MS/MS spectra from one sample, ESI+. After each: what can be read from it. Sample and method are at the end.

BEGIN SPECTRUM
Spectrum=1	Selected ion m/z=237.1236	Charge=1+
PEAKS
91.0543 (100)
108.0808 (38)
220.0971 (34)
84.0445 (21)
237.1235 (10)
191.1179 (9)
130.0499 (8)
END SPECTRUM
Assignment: Ion formula C12H17N2O3+; adduct and structure open. Likely class: Carboxylic acids and derivatives. (p = 1.00). tR 67 s.
Annotated peaks: 84.0445 C4H6NO+; 91.0543 C7H7+; 108.0808 C7H10N+; 130.0499 C5H8NO3+; 191.1179 C11H15N2O+; 220.0971 C12H14NO3+; 237.1235 C12H17N2O3+ (precursor)

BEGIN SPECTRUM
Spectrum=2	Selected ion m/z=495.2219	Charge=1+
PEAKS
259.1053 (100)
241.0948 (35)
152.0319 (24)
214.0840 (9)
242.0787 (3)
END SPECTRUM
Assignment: Ion formula C24H32N4NaO6+; adduct and structure open. Likely class: Carboxylic acids and derivatives. (p = 0.97). tR 73 s.
Annotated peaks: 152.0319 C5H7NNaO3+; 214.0840 C11H13NNaO2+; 241.0948 C12H14N2NaO2+; 259.1053 C12H16N2NaO3+

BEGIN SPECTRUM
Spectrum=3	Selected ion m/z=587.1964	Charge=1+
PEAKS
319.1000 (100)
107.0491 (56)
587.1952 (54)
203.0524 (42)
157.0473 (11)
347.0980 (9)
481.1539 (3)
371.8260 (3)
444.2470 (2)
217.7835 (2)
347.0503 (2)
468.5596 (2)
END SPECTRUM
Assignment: Likely formula C24H36O15 ([M+Na]+, ion C24H36NaO15+). Likely class: Fatty Acyls. (p = 0.97). tR 73 s.
Possible structures for C24H36O15 [M+Na]+ (probability): 0.45 CC(C)(OC1OC(CO)C(O)C(O)C1O)C(O)C(=O)OCc1ccc(OC2OC(CO)C(O)C(O)C2O)cc1; 0.03 CC(C)(O)C(OC1OC(CO)C(O)C(O)C1O)C(=O)OCc1ccc(OC2OC(CO)C(O)C(O)C2O)cc1 (in silico); 0.52 none of these
Annotated peaks: 107.0491 C7H7O+; 157.0473 C5H10NaO4+; 203.0524 C6H12NaO6+; 319.1000 C11H20NaO9+; 347.0980 C14H19O10+; 587.1952 C24H36NaO15+ (precursor)

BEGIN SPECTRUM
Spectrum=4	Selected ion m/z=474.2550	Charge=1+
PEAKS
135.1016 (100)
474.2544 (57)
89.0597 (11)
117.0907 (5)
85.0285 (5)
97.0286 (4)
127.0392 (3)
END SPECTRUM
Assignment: Ion formula probably C19H40NO12+. (p = 0.63). tR 63 s.
Annotated peaks: 85.0285 C4H5O2+; 89.0597 C4H9O2+; 97.0286 C5H5O2+; 117.0907 C6H13O2+; 135.1016 C6H15O3+; 474.2544 C19H40NO12+ (precursor)

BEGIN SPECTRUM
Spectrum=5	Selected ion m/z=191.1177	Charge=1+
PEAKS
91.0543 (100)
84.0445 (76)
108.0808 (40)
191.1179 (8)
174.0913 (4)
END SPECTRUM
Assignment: Likely formula C11H14N2O ([M+H]+, ion C11H15N2O+). (p = 0.98). tR 73 s.
Annotated peaks: 84.0445 C4H6NO+; 91.0543 C7H7+; 108.0808 C7H10N+; 174.0913 C11H12NO+; 191.1179 C11H15N2O+ (precursor)

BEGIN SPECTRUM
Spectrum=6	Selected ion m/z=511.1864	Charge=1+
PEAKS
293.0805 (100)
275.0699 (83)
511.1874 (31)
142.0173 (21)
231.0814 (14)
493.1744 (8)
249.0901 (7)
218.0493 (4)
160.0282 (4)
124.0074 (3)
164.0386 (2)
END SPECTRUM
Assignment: Ion C23H24FN8O5+; neutral C23H23FN8O5, RDBE 16; structure open. tR 73 s.
Annotated peaks: 493.1744 C23H22FN8O4+; 511.1874 C23H24FN8O5+ (precursor)

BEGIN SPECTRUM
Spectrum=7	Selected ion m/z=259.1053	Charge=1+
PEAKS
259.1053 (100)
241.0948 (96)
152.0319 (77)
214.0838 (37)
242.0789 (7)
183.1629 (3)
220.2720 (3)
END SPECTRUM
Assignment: Likely formula C12H16N2O3 ([M+Na]+, ion C12H16N2NaO3+). (p = 0.99). tR 64 s.
Possible structures for C12H16N2O3 [M+Na]+ (probability): 0.13 2-amino-5-(benzylamino)-5-oxopentanoic acid, NC(CCC(=O)NCc1ccccc1)C(=O)O (in silico); 0.12 2-amino-5-(4-methylanilino)-5-oxopentanoic acid, Cc1ccc(NC(=O)CCC(N)C(=O)O)cc1; 0.75 none of these
Annotated peaks: 152.0319 C5H7NNaO3+; 214.0838 C11H13NNaO2+; 241.0948 C12H14N2NaO2+; 242.0789 C12H13NNaO3+; 259.1053 C12H16N2NaO3+ (precursor)

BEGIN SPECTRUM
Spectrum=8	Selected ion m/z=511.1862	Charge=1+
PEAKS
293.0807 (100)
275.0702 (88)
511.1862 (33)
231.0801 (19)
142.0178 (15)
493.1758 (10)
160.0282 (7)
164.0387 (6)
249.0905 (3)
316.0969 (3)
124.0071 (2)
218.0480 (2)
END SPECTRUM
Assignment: No annotation. tR 68 s.

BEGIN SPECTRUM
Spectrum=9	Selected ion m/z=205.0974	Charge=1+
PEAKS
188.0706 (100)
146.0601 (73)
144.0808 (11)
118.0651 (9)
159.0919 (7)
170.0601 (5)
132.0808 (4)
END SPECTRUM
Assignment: Neutral formula C11H12N2O2 ([M+H]+); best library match Tryptophan, SMILES C(N)(Cc1c[nH]c2ccccc12)C(=O)O. The spectrum does not separate it from O=C(O)CNCc1c[nH]c2ccccc12. tR 66 s.
Annotated peaks: 118.0651 C8H8N+; 132.0808 C9H10N+; 144.0808 C10H10N+; 146.0601 C9H8NO+; 159.0919 C10H11N2+; 170.0601 C11H8NO+; 188.0706 C11H10NO2+

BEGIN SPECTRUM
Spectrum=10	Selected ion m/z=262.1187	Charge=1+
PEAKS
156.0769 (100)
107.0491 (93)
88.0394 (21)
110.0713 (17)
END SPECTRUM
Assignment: Likely formula C13H15N3O3 ([M+H]+, ion C13H16N3O3+). Likely class: Carboxylic acids and derivatives. (p = 0.99). tR 59 s.
Annotated peaks: 88.0394 C3H6NO2+; 107.0491 C7H7O+; 110.0713 C5H8N3+; 156.0769 C6H10N3O2+

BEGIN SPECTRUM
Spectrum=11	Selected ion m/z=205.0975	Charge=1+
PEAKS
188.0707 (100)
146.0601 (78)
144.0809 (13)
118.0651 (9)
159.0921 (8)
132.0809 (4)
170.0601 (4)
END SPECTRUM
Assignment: Level 2: Tryptophan | C11H12N2O2 | [M+H]+ | NC(Cc1c[nH]c2ccccc12)C(=O)O Ambiguous: O=C(O)CNCc1c[nH]c2ccccc12 fits too. Belongs to Organoheterocyclic compounds / Indoles and derivatives. tR 61 s.
Annotated peaks: 118.0651 C8H8N+; 132.0809 C9H10N+; 144.0809 C10H10N+; 146.0601 C9H8NO+; 159.0921 C10H11N2+; 170.0601 C11H8NO+; 188.0707 C11H10NO2+

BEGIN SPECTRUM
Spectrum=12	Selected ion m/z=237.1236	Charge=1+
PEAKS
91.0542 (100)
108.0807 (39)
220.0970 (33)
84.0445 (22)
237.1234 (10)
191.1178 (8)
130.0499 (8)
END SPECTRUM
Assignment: Ion formula C12H17N2O3+; adduct and structure open. (p = 1.00). tR 72 s.
Annotated peaks: 84.0445 C4H6NO+; 91.0542 C7H7+; 108.0807 C7H10N+; 130.0499 C5H8NO3+; 191.1178 C11H15N2O+; 220.0970 C12H14NO3+; 237.1234 C12H17N2O3+ (precursor)

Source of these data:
Species: Cucumis melo
Mass spectrometer: Q Exactive
Study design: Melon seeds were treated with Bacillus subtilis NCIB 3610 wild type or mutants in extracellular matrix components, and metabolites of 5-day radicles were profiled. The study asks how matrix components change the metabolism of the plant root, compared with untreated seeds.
Root section: mitad
Treatment: Bacillus subtilis NCIB 3610 wild type
Time: 5 days after seed treatment
Extract: methanol
Material: radicle section (root)
Dataset: Roots metabolome analysis bacteria
Keywords: roots, muskmelon, bacillus subtilis, pgp
